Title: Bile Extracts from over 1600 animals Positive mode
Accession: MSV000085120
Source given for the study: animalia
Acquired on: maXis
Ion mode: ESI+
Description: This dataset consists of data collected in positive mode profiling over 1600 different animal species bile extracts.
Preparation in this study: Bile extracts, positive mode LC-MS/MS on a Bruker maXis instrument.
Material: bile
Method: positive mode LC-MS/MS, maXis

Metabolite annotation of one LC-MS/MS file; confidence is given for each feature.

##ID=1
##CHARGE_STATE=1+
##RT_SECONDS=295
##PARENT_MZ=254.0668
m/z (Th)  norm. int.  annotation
95.096  4
167.005  4
167.995  100
168.998  20
169.969  8
169.996  14  C5H4ClF3N+ (loss of C4H8N2)
END
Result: Level 4: C9H11ClF3N3 | [M+H]+.

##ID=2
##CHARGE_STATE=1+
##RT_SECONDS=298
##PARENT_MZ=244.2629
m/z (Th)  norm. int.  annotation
149.018  1
226.252  26  C15H32N+ (loss of H2O)
227.221  1
227.254  5
228.260  1
244.262  100  C15H34NO+ (precursor)
END
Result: The ion is C15H34NO+. Confidence 0.99.

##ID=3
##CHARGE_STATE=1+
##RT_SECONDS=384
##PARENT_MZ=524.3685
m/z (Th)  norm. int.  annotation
104.114  15
107.090  3
125.002  11
135.000  3
151.065  3
163.016  3
166.069  3
184.075  100  C12H10NO+
185.073  11
194.946  4
245.089  4
331.165  3
341.311  9
366.294  3
371.158  3
415.822  4
494.281  4
521.450  3
524.367  6  C26H55NO7P+ (precursor)
END
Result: The ion is C26H55NO7P+. Class: Glycerophospholipids. Confidence 1.00.

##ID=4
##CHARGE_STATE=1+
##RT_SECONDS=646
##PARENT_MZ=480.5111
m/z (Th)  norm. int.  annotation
111.117  8  C8H15+
203.064  5
256.264  18  C16H34NO+
480.508  100  C32H66NO+ (precursor)
END
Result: The ion is C32H66NO+. Confidence 0.93.
Candidates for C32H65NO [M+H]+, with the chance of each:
- N-hexadecylhexadecanamide, CCCCCCCCCCCCCCCCNC(=O)CCCCCCCCCCCCCCC, p=0.35
- 2-ethyl-N-hexadecyltetradecanamide, CCCCCCCCCCCCCCCCNC(=O)C(CC)CCCCCCCCCCCC, p=0.05
- 2-hexyl-N-(2-hexyldecyl)decanamide, CCCCCCCCC(CCCCCC)CNC(=O)C(CCCCCC)CCCCCCCC, p=0.04
- none of these, p=0.56
